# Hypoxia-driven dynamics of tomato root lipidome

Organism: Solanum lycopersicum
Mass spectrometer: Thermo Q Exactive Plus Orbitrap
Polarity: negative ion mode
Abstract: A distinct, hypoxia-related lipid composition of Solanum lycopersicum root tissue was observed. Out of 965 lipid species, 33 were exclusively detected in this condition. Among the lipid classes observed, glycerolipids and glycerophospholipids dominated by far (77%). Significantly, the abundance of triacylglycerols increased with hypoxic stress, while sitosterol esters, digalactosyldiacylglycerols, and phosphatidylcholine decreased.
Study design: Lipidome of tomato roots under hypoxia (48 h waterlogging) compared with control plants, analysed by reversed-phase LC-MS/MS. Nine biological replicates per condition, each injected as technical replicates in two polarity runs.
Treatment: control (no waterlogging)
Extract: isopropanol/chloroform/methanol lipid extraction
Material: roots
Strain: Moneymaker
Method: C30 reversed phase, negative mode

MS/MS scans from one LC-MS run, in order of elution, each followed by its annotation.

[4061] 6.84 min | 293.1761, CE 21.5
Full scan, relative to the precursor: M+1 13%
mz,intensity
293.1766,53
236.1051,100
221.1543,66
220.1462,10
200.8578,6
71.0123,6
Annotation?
Ion formula C17H25O4-; adduct and structure open.
Fragment ions: 220.1462 C14H20O2-•; 221.1543 C14H21O2-; 236.1051 C13H16O4-•; 293.1766 precursor

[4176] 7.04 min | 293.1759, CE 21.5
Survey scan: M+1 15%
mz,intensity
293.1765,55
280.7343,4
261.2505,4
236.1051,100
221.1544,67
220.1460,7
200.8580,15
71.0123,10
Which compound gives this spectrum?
C17H25O4-; most likely C17H26O4 as [M-H]-. No structure assigned.
Structure candidates for C17H26O4 [M-H]-, most likely first: CC(C)(C)C1=CC(O)(CCC(=O)O)C=C(C(C)(C)C)C1=O: 0.36; CCOC(=O)C1=CC(O)(C(C)(C)C)C(=O)C(C(C)(C)C)=C1: 0.04; (3,5-ditert-butyl-4-hydroxyphenyl) 3-hydroxypropanoate, CC(C)(C)c1cc(OC(=O)CCO)cc(C(C)(C)C)c1O: 0.04; none of these: 0.56
Fragment ions: 221.1544 C14H21O2-; 236.1051 C13H16O4-•; 293.1765 precursor

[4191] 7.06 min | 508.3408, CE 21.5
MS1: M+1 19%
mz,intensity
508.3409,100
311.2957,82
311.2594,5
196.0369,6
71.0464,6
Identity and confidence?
[M-H]- of LPE 20:0, C25H52NO7P (rule-based lipid annotation). The spectrum gives chain length, not branching or attachment site.
Fragment ions: 311.2594 C19H35O3-; 311.2957 C20H39O2-; 508.3409 precursor

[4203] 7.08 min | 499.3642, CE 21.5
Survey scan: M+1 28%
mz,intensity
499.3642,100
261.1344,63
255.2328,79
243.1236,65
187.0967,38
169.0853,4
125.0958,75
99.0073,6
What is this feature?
Ion formula C28H51O7-; adduct and structure open. Likely class: Glycerolipids.
Fragment ions: 187.0967 C9H15O4-; 243.1236 C12H19O5-; 255.2328 C16H31O2-; 261.1344 C12H21O6-; 499.3642 precursor

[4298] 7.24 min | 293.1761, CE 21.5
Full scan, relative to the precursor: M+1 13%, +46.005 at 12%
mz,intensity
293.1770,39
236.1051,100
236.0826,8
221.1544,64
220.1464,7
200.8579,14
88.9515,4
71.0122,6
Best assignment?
C17H25O4-; most likely C17H26O4 as [M-H]-. No structure assigned.
Structure candidates for C17H26O4 [M-H]-, most likely first: CC(C)(C)C1=CC(O)(CCC(=O)O)C=C(C(C)(C)C)C1=O: 0.36; CCOC(=O)C1=CC(O)(C(C)(C)C)C(=O)C(C(C)(C)C)=C1: 0.04; (3,5-ditert-butyl-4-hydroxyphenyl) 3-hydroxypropanoate, CC(C)(C)c1cc(OC(=O)CCO)cc(C(C)(C)C)c1O: 0.04; none of these: 0.56
Fragment ions: 221.1544 C14H21O2-; 236.1051 C13H16O4-•; 293.1770 precursor

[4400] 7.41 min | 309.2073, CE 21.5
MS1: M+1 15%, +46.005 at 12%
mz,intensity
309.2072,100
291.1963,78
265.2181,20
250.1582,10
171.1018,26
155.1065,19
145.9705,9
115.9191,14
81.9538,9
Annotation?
C18H29O4-; most likely C18H30O4 as [M-H]-. No structure assigned.
Fragment ions: 171.1018 C9H15O3-; 250.1582 C15H22O3-•; 265.2181 C17H29O2-; 291.1963 C18H27O3-; 309.2072 precursor

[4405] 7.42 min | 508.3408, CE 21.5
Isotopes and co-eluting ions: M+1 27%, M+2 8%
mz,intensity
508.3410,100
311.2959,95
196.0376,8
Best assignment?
lysophosphatidylethanolamine; LPE 20:0; C25H52NO7P; [M-H]-. Branching and the place of the chain on the backbone are not determined.
Fragment ions: 196.0376 C5H11NO5P-; 311.2959 C20H39O2-; 508.3410 precursor

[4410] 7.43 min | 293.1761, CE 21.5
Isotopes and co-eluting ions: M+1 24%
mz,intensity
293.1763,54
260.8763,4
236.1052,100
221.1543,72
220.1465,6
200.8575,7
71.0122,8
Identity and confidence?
C17H25O4-; most likely C17H26O4 as [M-H]-. No structure assigned.
Structure candidates for C17H26O4 [M-H]-, most likely first: CC(C)(C)C1=CC(O)(CCC(=O)O)C=C(C(C)(C)C)C1=O: 0.37; CCOC(=O)C1=CC(O)(C(C)(C)C)C(=O)C(C(C)(C)C)=C1: 0.04; (3,5-ditert-butyl-4-hydroxyphenyl) 3-hydroxypropanoate, CC(C)(C)c1cc(OC(=O)CCO)cc(C(C)(C)C)c1O: 0.04; none of these: 0.55
Fragment ions: 221.1543 C14H21O2-; 236.1052 C13H16O4-•; 293.1763 precursor

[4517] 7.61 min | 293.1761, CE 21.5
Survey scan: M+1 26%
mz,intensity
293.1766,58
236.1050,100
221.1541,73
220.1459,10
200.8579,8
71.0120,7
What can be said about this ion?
C17H25O4-; most likely C17H26O4 as [M-H]-. No structure assigned.
Structure candidates for C17H26O4 [M-H]-, most likely first: CC(C)(C)C1=CC(O)(CCC(=O)O)C=C(C(C)(C)C)C1=O: 0.37; CCOC(=O)C1=CC(O)(C(C)(C)C)C(=O)C(C(C)(C)C)=C1: 0.04; (3,5-ditert-butyl-4-hydroxyphenyl) 3-hydroxypropanoate, CC(C)(C)c1cc(OC(=O)CCO)cc(C(C)(C)C)c1O: 0.04; none of these: 0.55
Fragment ions: 220.1459 C14H20O2-•; 221.1541 C14H21O2-; 236.1050 C13H16O4-•; 293.1766 precursor

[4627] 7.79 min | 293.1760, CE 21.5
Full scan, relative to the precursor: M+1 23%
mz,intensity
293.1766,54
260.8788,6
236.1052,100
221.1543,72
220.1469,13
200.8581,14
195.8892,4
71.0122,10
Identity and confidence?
C17H25O4-; most likely C17H26O4 as [M-H]-. No structure assigned.
Structure candidates for C17H26O4 [M-H]-, most likely first: CC(C)(C)C1=CC(O)(CCC(=O)O)C=C(C(C)(C)C)C1=O: 0.37; CCOC(=O)C1=CC(O)(C(C)(C)C)C(=O)C(C(C)(C)C)=C1: 0.04; (3,5-ditert-butyl-4-hydroxyphenyl) 3-hydroxypropanoate, CC(C)(C)c1cc(OC(=O)CCO)cc(C(C)(C)C)c1O: 0.04; none of these: 0.55
Fragment ions: 220.1469 C14H20O2-•; 221.1543 C14H21O2-; 236.1052 C13H16O4-•; 293.1766 precursor

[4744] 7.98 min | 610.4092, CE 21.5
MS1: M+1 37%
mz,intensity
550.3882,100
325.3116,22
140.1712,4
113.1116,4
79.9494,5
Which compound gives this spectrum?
Fragments are those of a lysophosphatidylcholine. Mass fits LPC 21:0, C29H60NO7P, as [M+HCOO]-.
Fragment ions: 325.3116 C21H41O2-; 550.3882 C28H57NO7P-

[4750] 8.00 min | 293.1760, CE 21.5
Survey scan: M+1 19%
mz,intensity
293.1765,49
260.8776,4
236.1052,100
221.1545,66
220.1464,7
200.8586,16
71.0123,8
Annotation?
C17H25O4-; most likely C17H26O4 as [M-H]-. No structure assigned.
Structure candidates for C17H26O4 [M-H]-, most likely first: CC(C)(C)C1=CC(O)(CCC(=O)O)C=C(C(C)(C)C)C1=O: 0.37; CCOC(=O)C1=CC(O)(C(C)(C)C)C(=O)C(C(C)(C)C)=C1: 0.04; (3,5-ditert-butyl-4-hydroxyphenyl) 3-hydroxypropanoate, CC(C)(C)c1cc(OC(=O)CCO)cc(C(C)(C)C)c1O: 0.04; none of these: 0.55
Fragment ions: 221.1545 C14H21O2-; 236.1052 C13H16O4-•; 293.1765 precursor

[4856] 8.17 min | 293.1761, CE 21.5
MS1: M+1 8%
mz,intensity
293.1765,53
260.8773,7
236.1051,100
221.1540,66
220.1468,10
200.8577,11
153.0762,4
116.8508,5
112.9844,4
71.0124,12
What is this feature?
C17H25O4-; most likely C17H26O4 as [M-H]-. No structure assigned.
Structure candidates for C17H26O4 [M-H]-, most likely first: CC(C)(C)C1=CC(O)(CCC(=O)O)C=C(C(C)(C)C)C1=O: 0.37; CCOC(=O)C1=CC(O)(C(C)(C)C)C(=O)C(C(C)(C)C)=C1: 0.04; (3,5-ditert-butyl-4-hydroxyphenyl) 3-hydroxypropanoate, CC(C)(C)c1cc(OC(=O)CCO)cc(C(C)(C)C)c1O: 0.04; none of these: 0.55
Fragment ions: 220.1468 C14H20O2-•; 221.1540 C14H21O2-; 236.1051 C13H16O4-•; 293.1765 precursor

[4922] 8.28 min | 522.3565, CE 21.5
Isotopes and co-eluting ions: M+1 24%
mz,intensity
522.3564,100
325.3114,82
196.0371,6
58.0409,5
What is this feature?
Lipid: LPE 21:0 (C26H54NO7P, [M-H]-).
Fragment ions: 196.0371 C5H11NO5P-; 325.3114 C21H41O2-; 522.3564 precursor

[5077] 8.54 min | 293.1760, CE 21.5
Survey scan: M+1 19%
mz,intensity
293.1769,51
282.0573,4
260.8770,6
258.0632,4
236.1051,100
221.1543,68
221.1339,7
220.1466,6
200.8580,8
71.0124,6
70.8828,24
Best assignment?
C17H25O4-; most likely C17H26O4 as [M-H]-. No structure assigned.
Structure candidates for C17H26O4 [M-H]-, most likely first: CC(C)(C)C1=CC(O)(CCC(=O)O)C=C(C(C)(C)C)C1=O: 0.36; CCOC(=O)C1=CC(O)(C(C)(C)C)C(=O)C(C(C)(C)C)=C1: 0.04; (3,5-ditert-butyl-4-hydroxyphenyl) 3-hydroxypropanoate, CC(C)(C)c1cc(OC(=O)CCO)cc(C(C)(C)C)c1O: 0.04; none of these: 0.56
Fragment ions: 221.1339 C17H17-; 221.1543 C14H21O2-; 236.1051 C13H16O4-•; 293.1769 precursor

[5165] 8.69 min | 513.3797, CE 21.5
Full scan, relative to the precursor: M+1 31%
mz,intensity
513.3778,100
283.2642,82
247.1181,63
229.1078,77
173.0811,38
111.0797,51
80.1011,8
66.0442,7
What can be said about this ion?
Ion formula C29H53O7-; adduct and structure open. Likely class: Glycerolipids.
Fragment ions: 173.0811 C8H13O4-; 229.1078 C11H17O5-; 247.1181 C11H19O6-; 283.2642 C18H35O2-; 513.3778 precursor

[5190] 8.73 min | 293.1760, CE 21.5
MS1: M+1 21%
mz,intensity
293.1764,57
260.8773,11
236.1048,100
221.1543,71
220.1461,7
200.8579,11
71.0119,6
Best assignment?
C17H25O4-; most likely C17H26O4 as [M-H]-. No structure assigned.
Structure candidates for C17H26O4 [M-H]-, most likely first: CC(C)(C)C1=CC(O)(CCC(=O)O)C=C(C(C)(C)C)C1=O: 0.37; CCOC(=O)C1=CC(O)(C(C)(C)C)C(=O)C(C(C)(C)C)=C1: 0.04; (3,5-ditert-butyl-4-hydroxyphenyl) 3-hydroxypropanoate, CC(C)(C)c1cc(OC(=O)CCO)cc(C(C)(C)C)c1O: 0.04; none of these: 0.55
Fragment ions: 221.1543 C14H21O2-; 236.1048 C13H16O4-•; 293.1764 precursor

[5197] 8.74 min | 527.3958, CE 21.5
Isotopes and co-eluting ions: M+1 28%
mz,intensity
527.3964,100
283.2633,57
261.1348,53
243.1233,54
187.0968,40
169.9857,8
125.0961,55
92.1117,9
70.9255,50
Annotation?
Ion formula C30H55O7-; adduct and structure open. Likely class: Glycerolipids.
Fragment ions: 187.0968 C9H15O4-; 243.1233 C12H19O5-; 261.1348 C12H21O6-; 283.2633 C18H35O2-; 527.3964 precursor

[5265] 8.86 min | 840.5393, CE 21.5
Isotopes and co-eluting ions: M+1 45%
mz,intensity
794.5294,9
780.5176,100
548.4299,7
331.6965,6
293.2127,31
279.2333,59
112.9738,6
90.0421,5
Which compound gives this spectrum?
Ion formula C45H79NO11P-; adduct and structure open. Likely class: Glycerophospholipids.
Fragment ions: 279.2333 C18H31O2-; 293.2127 C18H29O3-; 780.5176 C43H75NO9P-

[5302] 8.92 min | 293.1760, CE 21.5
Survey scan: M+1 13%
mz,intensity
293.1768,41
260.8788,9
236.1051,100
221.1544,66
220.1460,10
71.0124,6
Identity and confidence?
C17H25O4-; most likely C17H26O4 as [M-H]-. No structure assigned.
Structure candidates for C17H26O4 [M-H]-, most likely first: CC(C)(C)C1=CC(O)(CCC(=O)O)C=C(C(C)(C)C)C1=O: 0.37; CCOC(=O)C1=CC(O)(C(C)(C)C)C(=O)C(C(C)(C)C)=C1: 0.04; (3,5-ditert-butyl-4-hydroxyphenyl) 3-hydroxypropanoate, CC(C)(C)c1cc(OC(=O)CCO)cc(C(C)(C)C)c1O: 0.04; none of these: 0.55
Fragment ions: 220.1460 C14H20O2-•; 221.1544 C14H21O2-; 236.1051 C13H16O4-•; 293.1768 precursor
